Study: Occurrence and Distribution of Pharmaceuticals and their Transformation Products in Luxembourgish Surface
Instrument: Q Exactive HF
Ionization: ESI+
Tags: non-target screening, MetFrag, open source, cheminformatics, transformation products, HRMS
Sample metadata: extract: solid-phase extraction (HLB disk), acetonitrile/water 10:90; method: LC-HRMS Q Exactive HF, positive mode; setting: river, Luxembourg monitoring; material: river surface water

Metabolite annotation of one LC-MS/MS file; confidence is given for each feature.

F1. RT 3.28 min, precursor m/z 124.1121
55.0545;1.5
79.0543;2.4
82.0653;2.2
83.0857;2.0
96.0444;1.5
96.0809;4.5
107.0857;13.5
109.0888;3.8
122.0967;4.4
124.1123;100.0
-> Ion formula C8H14N+; adduct and structure open. (p = 1.00).
Peak assignments: 124.1123 C8H14N+ precursor; 107.0857 C8H11+ (NH3 lost); 96.0809 C6H10N+ (C2H4 lost); 83.0857 C6H11+ (C2H3N lost); 82.0653 C5H8N+ (C3H6 lost); 79.0543 C6H7+ (C2H7N lost); 55.0545 C4H7+ (C4H7N lost)

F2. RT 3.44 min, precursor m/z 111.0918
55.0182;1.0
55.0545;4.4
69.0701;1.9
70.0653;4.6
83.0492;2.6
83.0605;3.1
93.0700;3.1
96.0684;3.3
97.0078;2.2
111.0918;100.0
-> Ion formula C6H11N2+; adduct and structure open. (p = 1.00).
Peak assignments: 111.0918 C6H11N2+ precursor; 83.0605 C4H7N2+ (C2H4 lost); 70.0653 C4H8N+ (C2H3N lost); 69.0701 C5H9+ (CH2N2 lost); 55.0545 C4H7+ (C2H4N2 lost)

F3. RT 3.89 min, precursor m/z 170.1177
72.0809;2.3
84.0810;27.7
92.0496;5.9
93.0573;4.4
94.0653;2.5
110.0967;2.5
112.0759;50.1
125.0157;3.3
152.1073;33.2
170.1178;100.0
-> Likely formula C9H15NO2 ([M+H]+, ion C9H16NO2+). (p = 0.85).
Peak assignments: 170.1178 C9H16NO2+ precursor; 152.1073 C9H14NO+ (H2O lost); 112.0759 C6H10NO+ (C3H6O lost); 110.0967 C7H12N+ (C2H4O2 lost); 94.0653 C6H8N+ (C3H8O2 lost); 92.0496 C6H6N+ (C3H10O2 lost); 84.0810 C5H10N+ (C4H6O2 lost); 72.0809 C4H10N+ (C5H6O2 lost)

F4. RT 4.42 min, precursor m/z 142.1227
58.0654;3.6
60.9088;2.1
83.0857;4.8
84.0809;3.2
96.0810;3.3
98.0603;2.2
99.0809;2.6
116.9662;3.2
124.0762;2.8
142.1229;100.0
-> Ion formula C8H16NO+; adduct and structure open. (p = 0.97).
Peak assignments: 142.1229 C8H16NO+ precursor; 99.0809 C6H11O+ (C2H5N lost); 98.0603 C5H8NO+ (C3H8 lost); 96.0810 C6H10N+ (C2H6O lost); 84.0809 C5H10N+ (C3H6O lost); 83.0857 C6H11+ (C2H5NO lost); 58.0654 C3H8N+ (C5H8O lost)
Candidates for C8H16NO [M]+, with the chance of each: 5,5-dimethyl-1,3,3a,4,6,6a-hexahydrofuro[3,4-c]pyrrol-5-ium, C[N+]1(C)CC2COCC2C1 4%; 1-[(2S)-1,1-dimethylpyrrolidin-1-ium-2-yl]ethenol, C=C(O)C1CCC[N+]1(C)C 4%; trimethyl-[(2-oxocyclobutyl)methyl]azanium, C[N+](C)(C)CC1CCC1=O 4%; something else 88%

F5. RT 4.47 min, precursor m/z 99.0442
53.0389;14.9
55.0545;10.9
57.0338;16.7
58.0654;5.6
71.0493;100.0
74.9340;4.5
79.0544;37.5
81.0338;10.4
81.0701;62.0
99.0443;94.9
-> Ion formula C5H7O2+; adduct and structure open. (p = 1.00).
Peak assignments: 99.0443 C5H7O2+ precursor; 81.0338 C5H5O+ (H2O lost); 71.0493 C4H7O+ (CO lost); 57.0338 C3H5O+ (C2H2O lost); 55.0545 C4H7+ (CO2 lost); 53.0389 C4H5+ (CH2O2 lost)
Candidates, with the chance of each: Levulinic acid, CC(=O)CCC(=O)O as [M+H-H2O]+ 30%; 2-methylbut-2-enedial, CC(C=O)=CC=O as [M+H]+ 5%; alpha-Angelica lactone, CC1=CCC(=O)O1 as [M+H]+ 3%; something else 62%

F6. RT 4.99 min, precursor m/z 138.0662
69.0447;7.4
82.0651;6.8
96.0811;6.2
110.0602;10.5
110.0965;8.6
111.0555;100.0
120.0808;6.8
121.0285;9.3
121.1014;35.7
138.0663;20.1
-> Ion formula C6H8N3O+; adduct and structure open. (p = 0.98).
Peak assignments: 138.0663 C6H8N3O+ precursor; 111.0555 C5H7N2O+ (HCN lost); 82.0651 C5H8N+ (CN2O lost); 69.0447 C3H5N2+ (C3H3NO lost)

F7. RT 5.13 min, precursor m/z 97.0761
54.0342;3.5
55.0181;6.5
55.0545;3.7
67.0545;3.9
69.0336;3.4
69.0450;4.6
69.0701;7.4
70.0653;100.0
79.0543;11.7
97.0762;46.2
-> Likely formula C5H8N2 ([M+H]+, ion C5H9N2+). (p = 0.92).
Peak assignments: 97.0762 C5H9N2+ precursor; 70.0653 C4H8N+ (HCN lost); 69.0450 C3H5N2+ (C2H4 lost)
Candidates for C5H8N2 [M+H]+, with the chance of each: pyrrolidine-2-carbonitrile, N#CC1CCCN1 30%; something else 70%

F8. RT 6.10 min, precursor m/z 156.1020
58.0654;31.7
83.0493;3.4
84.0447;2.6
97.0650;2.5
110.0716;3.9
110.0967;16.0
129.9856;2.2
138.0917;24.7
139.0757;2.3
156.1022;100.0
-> Ion formula C8H14NO2+; adduct and structure open. (p = 0.99).
Peak assignments: 156.1022 C8H14NO2+ precursor; 139.0757 C8H11O2+ (NH3 lost); 138.0917 C8H12NO+ (H2O lost); 110.0967 C7H12N+ (CH2O2 lost); 97.0650 C6H9O+ (C2H5NO lost); 84.0447 C4H6NO+ (C4H8O lost); 83.0493 C5H7O+ (C3H7NO lost); 58.0654 C3H8N+ (C5H6O2 lost)

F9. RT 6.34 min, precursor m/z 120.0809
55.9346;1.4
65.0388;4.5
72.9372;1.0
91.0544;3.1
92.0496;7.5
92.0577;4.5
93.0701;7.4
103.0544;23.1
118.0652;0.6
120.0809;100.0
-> Ion formula C8H10N+; adduct and structure open. Class: Organonitrogen compounds. (p = 1.00).
Peak assignments: 120.0809 C8H10N+ precursor; 103.0544 C8H7+ (NH3 lost); 93.0701 C7H9+ (HCN lost); 92.0496 C6H6N+ (C2H4 lost); 91.0544 C7H7+ (CH3N lost); 65.0388 C5H5+ (C3H5N lost)

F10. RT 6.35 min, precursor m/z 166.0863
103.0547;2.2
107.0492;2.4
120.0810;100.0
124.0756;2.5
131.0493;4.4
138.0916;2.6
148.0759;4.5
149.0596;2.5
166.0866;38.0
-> Ion formula C9H12NO2+; adduct and structure open. Class: Carboxylic acids and derivatives. (p = 1.00).
Peak assignments: 166.0866 C9H12NO2+ precursor; 148.0759 C9H10NO+ (H2O lost); 131.0493 C9H7O+ (H2O + NH3 lost); 120.0810 C8H10N+ (CH2O2 lost)

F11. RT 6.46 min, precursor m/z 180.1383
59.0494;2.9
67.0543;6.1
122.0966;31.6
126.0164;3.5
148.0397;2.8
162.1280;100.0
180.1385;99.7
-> Ion formula C11H18NO+; adduct and structure open. (p = 1.00).
Peak assignments: 180.1385 C11H18NO+ precursor; 162.1280 C11H16N+ (H2O lost); 122.0966 C8H12N+ (C3H6O lost); 67.0543 C5H7+

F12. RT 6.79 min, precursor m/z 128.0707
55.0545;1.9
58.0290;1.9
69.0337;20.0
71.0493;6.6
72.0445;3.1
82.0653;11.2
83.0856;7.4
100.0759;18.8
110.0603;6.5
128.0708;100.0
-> Likely formula C6H9NO2 ([M+H]+, ion C6H10NO2+). (p = 0.86).
Peak assignments: 128.0708 C6H10NO2+ precursor; 110.0603 C6H8NO+ (H2O lost); 100.0759 C5H10NO+ (CO lost); 82.0653 C5H8N+ (CH2O2 lost); 72.0445 C3H6NO+ (C3H4O lost); 71.0493 C4H7O+ (C2H3NO lost); 69.0337 C4H5O+ (C2H5NO lost); 58.0290 C2H4NO+ (C4H6O lost); 55.0545 C4H7+ (C2H3NO2 lost)
